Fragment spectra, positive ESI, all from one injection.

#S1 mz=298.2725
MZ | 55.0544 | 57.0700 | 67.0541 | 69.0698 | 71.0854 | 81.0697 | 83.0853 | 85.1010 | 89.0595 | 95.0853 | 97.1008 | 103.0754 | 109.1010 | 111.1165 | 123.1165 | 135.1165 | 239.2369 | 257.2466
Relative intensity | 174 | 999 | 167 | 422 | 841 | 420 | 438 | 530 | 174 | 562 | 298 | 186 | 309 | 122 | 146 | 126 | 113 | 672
ann | C4H7+ | C4H9+ | C5H7+ | C5H9+ | C5H11+ | C6H9+ | C6H11+ | C6H13+ | - | C7H11+ | C7H13+ | C5H11O2+ (C13H25N lost) | C8H13+ (C10H23NO2 lost) | C8H15+ (C10H21NO2 lost) | C9H15+ (C9H21NO2 lost) | C10H15+ (C8H21NO2 lost) | C16H31O+ (C2H5NO lost) | C16H33O2+ (C2H3N lost)
Which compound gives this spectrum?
The ion is C18H36NO2+. tR 0.2 min.

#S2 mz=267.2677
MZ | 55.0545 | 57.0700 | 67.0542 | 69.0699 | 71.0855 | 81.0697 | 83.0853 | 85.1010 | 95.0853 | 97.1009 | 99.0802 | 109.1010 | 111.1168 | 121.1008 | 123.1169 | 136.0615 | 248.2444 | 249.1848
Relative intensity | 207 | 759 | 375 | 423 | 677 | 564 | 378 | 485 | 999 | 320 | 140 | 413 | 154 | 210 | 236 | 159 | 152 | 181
ann | C4H7+ | C4H9+ | C5H7+ | C5H9+ (C13H26O lost) | C5H11+ (C13H24O lost) | C6H9+ (C12H26O lost) | C6H11+ (C12H24O lost) | C6H13+ (C12H22O lost) | C7H11+ (C11H24O lost) | C7H13+ (C11H22O lost) | C6H11O+ (C12H24 lost) | C8H13+ (C10H22O lost) | C8H15+ (C10H20O lost) | C9H13+ (C9H22O lost) | C9H15+ (C9H20O lost) | - | - | -
What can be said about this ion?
The ion is C18H35O+. Likely class: Fatty Acyls. tR 0.2 min.

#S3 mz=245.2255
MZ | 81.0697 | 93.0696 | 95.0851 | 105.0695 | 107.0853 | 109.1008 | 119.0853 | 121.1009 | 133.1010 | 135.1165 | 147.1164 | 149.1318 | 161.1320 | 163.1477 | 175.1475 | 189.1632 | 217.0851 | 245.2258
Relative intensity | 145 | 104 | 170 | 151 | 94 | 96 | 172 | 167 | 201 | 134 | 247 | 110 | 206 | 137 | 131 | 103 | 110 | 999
ann | C6H9+ (C12H20 lost) | C7H9+ (C11H20 lost) | C7H11+ (C11H18 lost) | C8H9+ (C10H20 lost) | C8H11+ (C10H18 lost) | C8H13+ (C10H16 lost) | C9H11+ (C9H18 lost) | C9H13+ (C9H16 lost) | C10H13+ (C8H16 lost) | C10H15+ (C8H14 lost) | C11H15+ (C7H14 lost) | C11H17+ (C7H12 lost) | C12H17+ (C6H12 lost) | C12H19+ (C6H10 lost) | C13H19+ (C5H10 lost) | C14H21+ (C4H8 lost) | - | C18H29+ precursor
Identity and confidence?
Formula only (level 4): ion C18H29+; adduct uncertain. tR 0.2 min.

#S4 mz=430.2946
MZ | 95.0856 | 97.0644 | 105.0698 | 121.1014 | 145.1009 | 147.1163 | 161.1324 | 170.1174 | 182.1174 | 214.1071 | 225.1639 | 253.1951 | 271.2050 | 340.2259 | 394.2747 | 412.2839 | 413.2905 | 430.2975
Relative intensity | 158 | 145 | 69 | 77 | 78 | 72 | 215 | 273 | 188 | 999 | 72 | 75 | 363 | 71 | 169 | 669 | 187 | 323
ann | C7H11+ | C6H9O+ | C8H9+ | C9H13+ | C11H13+ | C11H15+ | C12H17+ | C9H16NO2+ | C10H16NO2+ | C10H16NO4+ | C17H21+ | - | - | C22H30NO2+ (C4H10O2 lost) | C26H36NO2+ (2 H2O lost) | C26H38NO3+ (H2O lost) | - | C26H40NO4+ precursor
Which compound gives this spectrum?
Level 3: C26H39NO4 | [M+H]+ | CCC(C)c1c(O)c(C(=O)C2C3C(C)CC(C)CC3C=CC2C2(C)OC2C)c(O)n1C or isomer. tR 0.2 min.

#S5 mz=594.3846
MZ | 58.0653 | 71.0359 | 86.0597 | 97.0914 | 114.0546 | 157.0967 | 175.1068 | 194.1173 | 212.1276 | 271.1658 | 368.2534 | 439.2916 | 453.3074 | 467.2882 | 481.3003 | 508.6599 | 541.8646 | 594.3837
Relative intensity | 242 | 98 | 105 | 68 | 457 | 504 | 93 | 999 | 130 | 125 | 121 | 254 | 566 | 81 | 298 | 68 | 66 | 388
ann | C3H8N+ | - | C4H8NO+ | - | C5H8NO2+ | C7H13N2O2+ | C7H15N2O3+ | C11H16NO2+ | C11H18NO3+ | C13H23N2O4+ | C19H34N3O4+ | C22H39N4O5+ (C8H13NO2 lost) | - | C28H39N2O4+ (C2H13N3O3 lost) | C24H41N4O6+ (C6H11NO lost) | - | - | C30H52N5O7+ precursor
Which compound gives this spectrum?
C30H52N5O7+; most likely C30H51N5O7 as [M+H]+. No structure assigned. Likely class: Peptidomimetics. tR 0.2 min.
Possible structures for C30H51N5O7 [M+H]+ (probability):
- 0.30 Destruxin B, CCC(C)C1N=C(O)C2CCCN2C(=O)C(CC(C)C)OC(=O)CCN=C(O)C(C)N(C)C(=O)C(C(C)C)N(C)C1=O
- 0.05 Bursaphelocide-B, CCC(C)C1N=C(O)C2CCCN2C(=O)C(C(C)CC)OC(=O)CCN=C(O)C(C)N(C)C(=O)C(C(C)C)N(C)C1=O
- 0.03 CCC(C)C1OC(=O)CCNC(=O)C(C)N(C)C(=O)C(C(C)C)N(C)C(=O)C(CC(C)C)NC(=O)C2CCCN2C1=O
- 0.62 none of these

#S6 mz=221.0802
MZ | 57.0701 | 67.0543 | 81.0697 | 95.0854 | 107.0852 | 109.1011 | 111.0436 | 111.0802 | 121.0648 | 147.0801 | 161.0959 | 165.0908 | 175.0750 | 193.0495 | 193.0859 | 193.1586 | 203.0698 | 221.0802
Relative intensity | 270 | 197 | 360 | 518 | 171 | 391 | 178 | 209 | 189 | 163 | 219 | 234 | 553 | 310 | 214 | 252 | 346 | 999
ann | C4H9+ (C8H4O4 lost) | C5H7+ (C7H6O4 lost) | C6H9+ (C6H4O4 lost) | - | C8H11+ (C4H2O4 lost) | - | C6H7O2+ (C6H6O2 lost) | - | C8H9O+ (C4H4O3 lost) | C10H11O+ (C2H2O3 lost) | - | C10H13O2+ (C2O2 lost) | C11H11O2+ (CH2O2 lost) | C10H9O4+ (C2H4 lost) | C11H13O3+ (CO lost) | - | C12H11O3+ (H2O lost) | C12H13O4+ precursor
What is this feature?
The ion is C12H13O4+. tR 0.2 min.

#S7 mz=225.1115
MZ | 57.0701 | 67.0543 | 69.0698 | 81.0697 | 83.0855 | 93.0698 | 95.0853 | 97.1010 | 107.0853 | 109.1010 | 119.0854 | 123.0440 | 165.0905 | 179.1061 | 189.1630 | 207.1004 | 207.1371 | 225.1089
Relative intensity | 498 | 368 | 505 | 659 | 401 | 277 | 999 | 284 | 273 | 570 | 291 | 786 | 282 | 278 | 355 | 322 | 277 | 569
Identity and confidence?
Unassigned. tR 0.2 min.

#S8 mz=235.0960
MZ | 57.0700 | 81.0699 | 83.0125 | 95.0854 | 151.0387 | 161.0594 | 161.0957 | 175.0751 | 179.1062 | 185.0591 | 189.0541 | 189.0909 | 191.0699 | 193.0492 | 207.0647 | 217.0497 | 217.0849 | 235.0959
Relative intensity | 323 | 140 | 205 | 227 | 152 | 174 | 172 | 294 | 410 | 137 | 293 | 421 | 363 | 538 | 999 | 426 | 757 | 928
ann | C4H9+ (C9H6O4 lost) | C6H9+ (C7H6O4 lost) | C4H3O2+ (C9H12O2 lost) | C7H11+ (C6H4O4 lost) | C8H7O3+ (C5H8O lost) | C10H9O2+ (C3H6O2 lost) | C11H13O+ (C2H2O3 lost) | C11H11O2+ (C2H4O2 lost) | C11H15O2+ (C2O2 lost) | C12H9O2+ (CH6O2 lost) | C11H9O3+ (C2H6O lost) | C12H13O2+ (CH2O2 lost) | C11H11O3+ (C2H4O lost) | C10H9O4+ (C3H6 lost) | C11H11O4+ (C2H4 lost) | - | C13H13O3+ (H2O lost) | C13H15O4+ precursor
What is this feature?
The ion is C13H15O4+. tR 0.2 min.

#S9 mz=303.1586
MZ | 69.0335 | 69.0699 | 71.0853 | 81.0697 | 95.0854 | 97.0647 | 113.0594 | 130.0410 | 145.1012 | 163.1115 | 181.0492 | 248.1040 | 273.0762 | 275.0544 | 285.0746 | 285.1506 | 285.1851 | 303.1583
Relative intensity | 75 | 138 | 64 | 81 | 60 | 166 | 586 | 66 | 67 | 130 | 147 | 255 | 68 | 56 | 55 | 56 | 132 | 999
ann | C4H5O+ | C5H9+ | C5H11+ | C6H9+ | C7H11+ | C6H9O+ | C6H9O2+ (C12H14O2 lost) | C9H6O+• | C11H13+ (C7H10O4 lost) | C11H15O+ (C7H8O3 lost) | C9H9O4+ (C9H14 lost) | C14H16O4+• | - | - | - | - | - | C18H23O4+ precursor
Best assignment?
Best ion formula, uncertain: C18H23O4+. tR 0.2 min.

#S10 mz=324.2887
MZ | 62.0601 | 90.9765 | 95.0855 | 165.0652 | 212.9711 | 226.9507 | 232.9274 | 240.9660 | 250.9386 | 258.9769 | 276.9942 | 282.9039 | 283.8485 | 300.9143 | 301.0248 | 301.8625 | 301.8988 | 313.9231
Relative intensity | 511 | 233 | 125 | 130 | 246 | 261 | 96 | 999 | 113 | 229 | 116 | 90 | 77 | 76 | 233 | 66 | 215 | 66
ann | C2H8NO+ | - | C7H11+ | - | - | - | - | - | - | - | - | - | - | - | - | - | - | -
Best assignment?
NAE 18:2, C20H37NO2, [M+H]+; N-acylethanolamine by its class-specific fragments. Double-bond position and branching are not determined. tR 0.2 min.

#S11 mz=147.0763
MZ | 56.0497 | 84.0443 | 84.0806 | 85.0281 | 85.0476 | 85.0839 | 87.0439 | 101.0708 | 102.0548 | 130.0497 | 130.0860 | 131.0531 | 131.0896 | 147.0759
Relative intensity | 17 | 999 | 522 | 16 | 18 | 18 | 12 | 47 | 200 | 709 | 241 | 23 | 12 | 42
ann | C3H6N+ (C2H5NO3 lost) | C4H6NO+ (CH5NO2 lost) | - | C4H5O2+ (CH6N2O lost) | - | - | - | C4H9N2O+ (CH2O2 lost) | C4H8NO2+ (CH3NO lost) | C5H8NO3+ (NH3 lost) | - | - | - | C5H11N2O3+ precursor
Which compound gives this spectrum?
Putatively Glutamine (C5H10N2O3, [M+H]+): N=C(O)CCC(N)C(=O)O. Belongs to Carboxylic acids and derivatives. tR 0.2 min.

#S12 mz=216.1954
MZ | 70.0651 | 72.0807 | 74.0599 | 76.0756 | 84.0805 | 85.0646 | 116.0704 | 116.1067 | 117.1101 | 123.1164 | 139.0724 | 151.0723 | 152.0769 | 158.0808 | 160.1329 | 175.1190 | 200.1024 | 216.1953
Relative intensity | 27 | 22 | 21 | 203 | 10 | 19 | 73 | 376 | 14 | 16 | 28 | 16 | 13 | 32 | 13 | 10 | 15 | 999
ann | C4H8N+ (C8H18O2 lost) | C4H10N+ (C8H16O2 lost) | C3H8NO+ (C9H18O lost) | C3H10NO+ (C9H16O lost) | - | C5H9O+ (C7H17NO lost) | C5H10NO2+ (C7H16 lost) | C6H14NO+ (C6H12O lost) | - | C9H15+ (C3H11NO2 lost) | - | - | - | - | - | - | - | C12H26NO2+ precursor
Which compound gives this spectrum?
C12H26NO2+; most likely C12H25NO2 as [M+H]+. No structure assigned. tR 0.3 min.
Possible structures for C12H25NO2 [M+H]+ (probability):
- 0.11 1-(2-hydroxypropyl)-2,2,6,6-tetramethylpiperidin-4-ol, CC(O)CN1C(C)(C)CC(O)CC1(C)C
- 0.08 1-(3-hydroxypropyl)-2,2,6,6-tetramethylpiperidin-4-ol, CC1(C)CC(O)CC(C)(C)N1CCCO (in silico)
- 0.81 none of these

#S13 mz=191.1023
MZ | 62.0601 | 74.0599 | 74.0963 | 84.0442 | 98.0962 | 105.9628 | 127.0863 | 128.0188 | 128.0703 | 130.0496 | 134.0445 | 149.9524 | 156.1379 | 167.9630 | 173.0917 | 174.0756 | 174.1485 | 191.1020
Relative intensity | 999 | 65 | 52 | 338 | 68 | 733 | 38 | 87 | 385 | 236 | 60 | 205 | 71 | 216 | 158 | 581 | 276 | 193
ann | C2H8NO+ (C5H7NO3 lost) | C3H8NO+ (C4H7NO3 lost) | C4H12N+ (C3H3NO4 lost) | C4H6NO+ (C3H9NO3 lost) | C6H12N+ (CH3NO4 lost) | - | - | - | C6H10NO2+ (CH5NO2 lost) | C5H8NO3+ (C2H7NO lost) | C4H8NO4+ (C3H7N lost) | - | - | - | C7H13N2O3+ (H2O lost) | C7H12NO4+ (NH3 lost) | - | C7H15N2O4+ precursor
Which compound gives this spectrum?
C7H15N2O4+; most likely C7H14N2O4 as [M+H]+. No structure assigned. Likely class: Carboxylic acids and derivatives. tR 0.3 min.
Possible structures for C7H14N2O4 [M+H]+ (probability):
- 0.23 n5-(2-hydroxyethyl)-l-glutamine, NC(CCC(=O)NCCO)C(=O)O
- 0.09 2-amino-5-(2-aminoethoxy)-5-oxopentanoic acid, NCCOC(=O)CCC(N)C(=O)O
- 0.68 none of these

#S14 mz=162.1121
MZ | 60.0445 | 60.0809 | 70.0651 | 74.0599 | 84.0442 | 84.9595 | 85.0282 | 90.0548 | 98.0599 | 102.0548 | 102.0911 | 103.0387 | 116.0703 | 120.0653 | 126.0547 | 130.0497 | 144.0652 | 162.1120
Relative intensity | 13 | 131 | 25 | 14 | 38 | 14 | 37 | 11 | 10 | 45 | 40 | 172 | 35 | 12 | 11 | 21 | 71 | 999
ann | C2H6NO+ (C5H10O2 lost) | C3H10N+ (C4H6O3 lost) | C4H8N+ (C3H8O3 lost) | C3H8NO+ (C4H8O2 lost) | C4H6NO+ (C3H10O2 lost) | - | C4H5O2+ (C3H11NO lost) | C3H8NO2+ (C4H8O lost) | C5H8NO+ (C2H8O2 lost) | C4H8NO2+ (C3H8O lost) | C5H12NO+ (C2H4O2 lost) | C4H7O3+ (C3H9N lost) | C5H10NO2+ (C2H6O lost) | C4H10NO3+ (C3H6 lost) | - | - | - | C7H16NO3+ precursor
Annotation?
The ion is C7H16NO3+. tR 0.3 min.

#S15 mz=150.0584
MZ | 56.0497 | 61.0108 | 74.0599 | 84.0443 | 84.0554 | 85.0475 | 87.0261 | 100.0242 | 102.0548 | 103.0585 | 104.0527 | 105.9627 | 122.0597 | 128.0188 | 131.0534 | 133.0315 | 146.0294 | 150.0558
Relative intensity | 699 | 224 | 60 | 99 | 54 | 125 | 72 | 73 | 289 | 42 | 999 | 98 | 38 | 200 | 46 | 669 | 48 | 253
ann | C3H6N+ (C2H6O2S lost) | C2H5S+ (C3H7NO2 lost) | C3H8NO+ (C2H4OS lost) | C4H6NO+ (CH6OS lost) | - | - | C4H7S+ (CH5NO2 lost) | - | C4H8NO2+ (CH4S lost) | - | C4H10NS+ (CH2O2 lost) | - | - | - | - | C5H9O2S+ (NH3 lost) | - | -
What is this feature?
Tentative: Methionine (C5H11NO2S, [M+H]+), CSCCC(N)C(=O)O, or a close isomer. Compound class: Organic acids and derivatives > Carboxylic acids and derivatives. tR 0.3 min.

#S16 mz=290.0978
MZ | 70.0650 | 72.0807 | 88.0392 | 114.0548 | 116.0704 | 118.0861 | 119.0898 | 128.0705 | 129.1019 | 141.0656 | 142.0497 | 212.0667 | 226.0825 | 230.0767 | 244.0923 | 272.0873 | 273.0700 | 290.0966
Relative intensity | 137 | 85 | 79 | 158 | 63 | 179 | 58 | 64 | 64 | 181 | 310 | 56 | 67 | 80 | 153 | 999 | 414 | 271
ann | C4H8N+ | C4H10N+ | C3H6NO2+ | C5H8NO2+ (C5H8N2O5 lost) | C5H10NO2+ (C5H6N2O5 lost) | C5H12NO2+ (C5H4N2O5 lost) | - | C6H10NO2+ (C4H6N2O5 lost) | C6H13N2O+ (C4H3NO6 lost) | C6H9N2O2+ (C4H7NO5 lost) | C6H8NO3+ (C4H8N2O4 lost) | C8H10N3O4+ (C2H6O3 lost) | C9H12N3O4+ (CH2O2 + H2O lost) | C8H12N3O5+ (C2H4O2 lost) | C9H14N3O5+ (CH2O2 lost) | C10H14N3O6+ (H2O lost) | C10H13N2O7+ (NH3 lost) | C10H16N3O7+ precursor
Identity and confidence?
The ion is C10H16N3O7+. tR 0.3 min.

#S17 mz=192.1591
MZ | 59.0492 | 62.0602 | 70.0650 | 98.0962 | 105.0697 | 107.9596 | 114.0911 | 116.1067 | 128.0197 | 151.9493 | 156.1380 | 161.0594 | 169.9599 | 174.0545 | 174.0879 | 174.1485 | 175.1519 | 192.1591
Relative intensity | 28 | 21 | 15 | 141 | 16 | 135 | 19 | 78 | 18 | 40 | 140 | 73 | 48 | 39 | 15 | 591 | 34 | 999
ann | C3H7O+ (C6H15NO2 lost) | - | - | C6H12N+ (C3H10O3 lost) | - | - | - | C6H14NO+ (C3H8O2 lost) | - | - | C9H18NO+ (2 H2O lost) | - | - | - | - | C9H20NO2+ (H2O lost) | - | C9H22NO3+ precursor
What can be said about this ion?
C9H22NO3+; most likely C9H21NO3 as [M+H]+. No structure assigned. tR 0.3 min.
Possible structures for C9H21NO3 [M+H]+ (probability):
- 0.42 Triisopropanolamine, CC(O)CN(CC(C)O)CC(C)O
- 0.05 1-[2-hydroxypropan-2-yl(1-hydroxypropyl)amino]propan-1-ol, CCC(O)N(C(O)CC)C(C)(C)O
- 0.53 none of these

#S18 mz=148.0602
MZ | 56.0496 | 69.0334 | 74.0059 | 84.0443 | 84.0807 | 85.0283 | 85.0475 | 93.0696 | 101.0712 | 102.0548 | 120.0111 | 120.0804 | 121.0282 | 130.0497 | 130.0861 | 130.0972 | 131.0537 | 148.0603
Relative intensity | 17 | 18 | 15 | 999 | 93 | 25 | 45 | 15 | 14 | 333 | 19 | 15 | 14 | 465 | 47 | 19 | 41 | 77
ann | C3H6N+ (C2H4O4 lost) | - | - | C4H6NO+ (CH2O2 + H2O lost) | - | C4H5O2+ (CH5NO2 lost) | - | - | - | C4H8NO2+ (CH2O2 lost) | - | - | - | C5H8NO3+ (H2O lost) | - | - | - | C5H10NO4+ precursor
Best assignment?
Neutral formula C5H9NO4 ([M+H]+); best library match glutamic acid, SMILES NC(CCC(=O)O)C(=O)O. Compound class: Carboxylic acids and derivatives. tR 0.3 min.

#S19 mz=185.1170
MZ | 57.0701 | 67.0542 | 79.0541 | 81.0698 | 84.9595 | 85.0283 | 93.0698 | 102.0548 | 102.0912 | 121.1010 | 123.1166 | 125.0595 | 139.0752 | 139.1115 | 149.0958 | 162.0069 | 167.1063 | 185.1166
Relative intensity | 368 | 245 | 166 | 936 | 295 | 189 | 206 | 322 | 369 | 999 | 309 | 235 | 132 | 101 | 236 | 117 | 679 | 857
ann | C4H9+ (C6H8O3 lost) | C5H7+ (C5H10O3 lost) | C6H7+ (C4H10O3 lost) | C6H9+ (C4H8O3 lost) | - | C4H5O2+ (C6H12O lost) | C7H9+ (C3H8O3 lost) | - | - | C9H13+ (CH2O2 + H2O lost) | C9H15+ (CH2O3 lost) | C7H9O2+ (C3H8O lost) | C8H11O2+ (C2H6O lost) | C9H15O+ (CH2O2 lost) | C10H13O+ (2 H2O lost) | - | C10H15O2+ (H2O lost) | C10H17O3+ precursor
Best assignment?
C10H17O3+; most likely C10H16O3 as [M+H]+. No structure assigned. tR 0.3 min.

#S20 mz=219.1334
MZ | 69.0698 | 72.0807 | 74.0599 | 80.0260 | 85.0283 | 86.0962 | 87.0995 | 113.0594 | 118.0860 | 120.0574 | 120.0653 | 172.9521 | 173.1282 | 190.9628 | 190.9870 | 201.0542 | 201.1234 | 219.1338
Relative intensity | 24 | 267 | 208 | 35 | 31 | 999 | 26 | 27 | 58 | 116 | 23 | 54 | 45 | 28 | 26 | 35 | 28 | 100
ann | C5H9+ (C4H10N2O4 lost) | C4H10N+ (C5H9NO4 lost) | C3H8NO+ (C6H11NO3 lost) | - | - | C5H12N+ (C4H7NO4 lost) | - | - | C5H12NO2+ (C4H7NO2 lost) | - | C4H10NO3+ (C5H9NO lost) | - | C8H17N2O2+ (CH2O2 lost) | - | - | - | - | C9H19N2O4+ precursor
Best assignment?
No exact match. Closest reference: gamma-Glutamyl-2-aminobutyric acid, CCC(NC(=O)CCC(N)C(=O)O)C(=O)O ([M+H]+ 233.1132), shifted by -13.9793 (+H2 -O). 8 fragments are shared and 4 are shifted. Ion C9H19N2O4+, neutral C9H18N2O4. Treat the relationship as a lead only. tR 0.4 min.

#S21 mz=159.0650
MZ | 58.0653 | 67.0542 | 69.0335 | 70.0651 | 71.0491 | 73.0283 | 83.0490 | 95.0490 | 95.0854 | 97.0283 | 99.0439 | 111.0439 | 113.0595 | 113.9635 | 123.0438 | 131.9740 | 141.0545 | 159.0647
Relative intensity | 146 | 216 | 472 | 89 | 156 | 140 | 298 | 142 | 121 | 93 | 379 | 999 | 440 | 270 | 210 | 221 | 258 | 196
ann | - | C5H7+ (C2H4O4 lost) | C4H5O+ (C3H6O3 lost) | - | C4H7O+ (C3H4O3 lost) | C3H5O2+ (C4H6O2 lost) | C5H7O+ (C2H4O3 lost) | C6H7O+ (CH2O2 + H2O lost) | - | C5H5O2+ (C2H6O2 lost) | C5H7O2+ (C2H4O2 lost) | C6H7O2+ (CH4O2 lost) | C6H9O2+ (CH2O2 lost) | - | C7H7O2+ (2 H2O lost) | - | C7H9O3+ (H2O lost) | C7H11O4+ precursor
Which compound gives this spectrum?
The ion is C7H11O4+. tR 0.4 min.

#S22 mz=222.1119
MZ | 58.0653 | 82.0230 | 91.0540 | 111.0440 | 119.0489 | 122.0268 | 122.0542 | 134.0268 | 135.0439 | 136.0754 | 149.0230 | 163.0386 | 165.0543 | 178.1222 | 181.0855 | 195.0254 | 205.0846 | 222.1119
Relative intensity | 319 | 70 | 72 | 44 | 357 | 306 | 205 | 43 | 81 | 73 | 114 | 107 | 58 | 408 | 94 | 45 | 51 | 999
ann | - | - | C7H7+ (C5H9NO3 lost) | C6H7O2+ (C6H9NO lost) | C8H7O+ (C4H9NO2 lost) | - | - | - | C8H7O2+ (C4H9NO lost) | - | C8H5O3+ (C4H11N lost) | C9H7O3+ (C3H9N lost) | C9H9O3+ (C3H7N lost) | C11H16NO+ (CO2 lost) | C10H13O3+ (C2H3N lost) | - | C12H13O3+ (NH3 lost) | C12H16NO3+ precursor
Which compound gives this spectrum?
The ion is C12H16NO3+. tR 0.4 min.

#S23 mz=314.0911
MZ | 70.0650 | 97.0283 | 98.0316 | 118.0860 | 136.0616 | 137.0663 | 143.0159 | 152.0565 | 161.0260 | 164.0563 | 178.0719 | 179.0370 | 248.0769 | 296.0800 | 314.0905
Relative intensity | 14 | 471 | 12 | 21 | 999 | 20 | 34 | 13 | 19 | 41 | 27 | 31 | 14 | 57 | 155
ann | C4H8N+ | C5H5O2+ | - | - | C5H6N5+ protonated adenine | - | C6H7O2S+ (C5H9N5O2 lost) | - | - | C6H6N5O+ (C5H10O3S lost) | C7H8N5O+ (C4H8O3S lost) | - | - | - | C11H16N5O4S+ precursor
Identity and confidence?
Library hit: 5'-Deoxy-5'-(methylsulfinyl)adenosine; C11H15N5O4S; [M+H]+; CS(=O)CC1OC(n2cnc3c(N)ncnc32)C(O)C1O. No standard was run, so an isomer is possible. Compound class: Nucleosides, nucleotides, and analogues / 5'-deoxyribonucleosides. tR 0.4 min.

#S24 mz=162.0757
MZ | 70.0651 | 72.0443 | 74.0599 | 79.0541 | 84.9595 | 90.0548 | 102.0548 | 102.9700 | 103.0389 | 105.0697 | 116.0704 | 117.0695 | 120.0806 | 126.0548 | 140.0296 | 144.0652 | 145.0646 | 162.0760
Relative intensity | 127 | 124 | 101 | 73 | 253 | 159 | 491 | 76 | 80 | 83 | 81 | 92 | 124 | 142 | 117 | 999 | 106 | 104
ann | C4H8N+ (C2H4O4 lost) | C3H6NO+ (C3H6O3 lost) | C3H8NO+ (C3H4O3 lost) | - | - | C3H8NO2+ (C3H4O2 lost) | C4H8NO2+ (C2H4O2 lost) | - | C4H7O3+ (C2H5NO lost) | - | C5H10NO2+ (CH2O2 lost) | - | - | C6H8NO2+ (2 H2O lost) | - | C6H10NO3+ (H2O lost) | - | C6H12NO4+ precursor
Which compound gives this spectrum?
C6H12NO4+; most likely C6H11NO4 as [M+H]+. No structure assigned. tR 0.4 min.

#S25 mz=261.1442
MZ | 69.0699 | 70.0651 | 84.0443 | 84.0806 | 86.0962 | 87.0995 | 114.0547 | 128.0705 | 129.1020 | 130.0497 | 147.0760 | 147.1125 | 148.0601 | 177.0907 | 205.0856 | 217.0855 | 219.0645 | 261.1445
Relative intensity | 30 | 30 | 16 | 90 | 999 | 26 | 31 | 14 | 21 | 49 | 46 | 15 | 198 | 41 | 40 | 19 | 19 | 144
ann | C5H9+ (C6H12N2O5 lost) | C4H8N+ (C7H13NO5 lost) | C4H6NO+ (C7H15NO4 lost) | C5H10N+ (C6H11NO5 lost) | C5H12N+ (C6H9NO5 lost) | - | - | - | C6H13N2O+ (C5H8O4 lost) | C5H8NO3+ (C6H13NO2 lost) | C5H11N2O3+ (C6H10O2 lost) | C6H15N2O2+ (C5H6O3 lost) | C5H10NO4+ (C6H11NO lost) | - | - | - | - | C11H21N2O5+ precursor
What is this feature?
Level 2: Leu-Glu | C11H20N2O5 | [M+H]+ | C(=O)(O)C(CCC(=O)O)NC(=O)C(N)CC(C)C Isomers are not excluded. Belongs to Organic acids and derivatives > Carboxylic acids and derivatives. tR 0.4 min.

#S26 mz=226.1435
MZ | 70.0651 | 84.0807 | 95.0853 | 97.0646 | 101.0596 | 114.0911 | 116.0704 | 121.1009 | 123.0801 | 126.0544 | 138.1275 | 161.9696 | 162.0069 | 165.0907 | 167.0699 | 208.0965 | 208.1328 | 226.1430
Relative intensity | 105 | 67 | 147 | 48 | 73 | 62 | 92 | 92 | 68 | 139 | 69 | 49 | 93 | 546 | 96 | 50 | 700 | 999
ann | C4H8N+ (C8H12O3 lost) | C5H10N+ (C7H10O3 lost) | C7H11+ (C5H9NO3 lost) | C6H9O+ (C6H11NO2 lost) | C5H9O2+ (C7H11NO lost) | C6H12NO+ (C6H8O2 lost) | C5H10NO2+ (C7H10O lost) | C9H13+ (C3H7NO3 lost) | C8H11O+ (C4H9NO2 lost) | C6H8NO2+ (C6H12O lost) | C9H16N+ (C3H4O3 lost) | - | - | C10H13O2+ (C2H7NO lost) | C9H11O3+ (C3H9N lost) | - | C12H18NO2+ (H2O lost) | C12H20NO3+ precursor
Identity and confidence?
C12H20NO3+; most likely C12H19NO3 as [M+H]+. No structure assigned. tR 0.4 min.

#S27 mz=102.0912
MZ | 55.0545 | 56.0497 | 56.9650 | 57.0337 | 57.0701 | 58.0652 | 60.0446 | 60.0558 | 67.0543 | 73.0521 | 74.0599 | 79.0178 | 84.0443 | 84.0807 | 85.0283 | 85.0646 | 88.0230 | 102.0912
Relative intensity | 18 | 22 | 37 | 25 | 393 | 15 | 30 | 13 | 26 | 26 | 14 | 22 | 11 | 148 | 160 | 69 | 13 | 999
ann | C4H7+ (CH5NO lost) | C3H6N+ (C2H6O lost) | - | C3H5O+ (C2H7N lost) | C4H9+ (CH3NO lost) | - | C2H6NO+ (C3H6 lost) | - | C5H7+ (H2O + NH3 lost) | - | - | - | - | C5H10N+ (H2O lost) | - | C5H9O+ (NH3 lost) | - | C5H12NO+ precursor
Which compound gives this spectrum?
The ion is C5H12NO+. tR 0.4 min.

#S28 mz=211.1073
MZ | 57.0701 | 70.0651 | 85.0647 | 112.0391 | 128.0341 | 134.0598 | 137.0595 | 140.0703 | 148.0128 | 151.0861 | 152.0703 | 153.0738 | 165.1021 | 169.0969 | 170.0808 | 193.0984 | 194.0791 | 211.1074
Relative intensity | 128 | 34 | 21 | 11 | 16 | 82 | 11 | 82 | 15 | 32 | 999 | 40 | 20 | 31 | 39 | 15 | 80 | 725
ann | C4H9+ (C6H6N2O3 lost) | - | - | - | - | C8H8NO+ (C2H7NO2 lost) | - | C7H10NO2+ (C3H5NO lost) | - | - | C8H10NO2+ (C2H5NO lost) | - | - | - | - | - | - | C10H15N2O3+ precursor
Which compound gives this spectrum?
The ion is C10H15N2O3+. tR 0.5 min.
Possible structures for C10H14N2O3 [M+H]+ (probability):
- 0.14 CC(=O)NCc1c(CO)cnc(C)c1O
- 0.05 CC(=O)NCc1c(O)c(=O)cc(C)n1C
- 0.81 none of these

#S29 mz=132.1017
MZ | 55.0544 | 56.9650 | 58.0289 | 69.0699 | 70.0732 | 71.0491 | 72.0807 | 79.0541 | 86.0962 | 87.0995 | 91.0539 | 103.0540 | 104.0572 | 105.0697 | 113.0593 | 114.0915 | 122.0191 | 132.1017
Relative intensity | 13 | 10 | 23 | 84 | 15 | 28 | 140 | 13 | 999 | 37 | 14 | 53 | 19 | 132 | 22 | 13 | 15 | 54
ann | - | - | - | C5H9+ (CH5NO2 lost) | - | - | C4H10N+ (C2H4O2 lost) | - | C5H12N+ (CH2O2 lost) | - | - | - | - | - | - | - | - | C6H14NO2+ precursor
Identity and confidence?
The ion is C6H14NO2+. Likely class: Carboxylic acids and derivatives. Possibly formed in the source. tR 0.5 min.

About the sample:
Mass spectrometer: Q Exactive
This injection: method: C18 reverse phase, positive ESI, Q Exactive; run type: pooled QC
Title: Chemical and Genetic Fungal Diversity
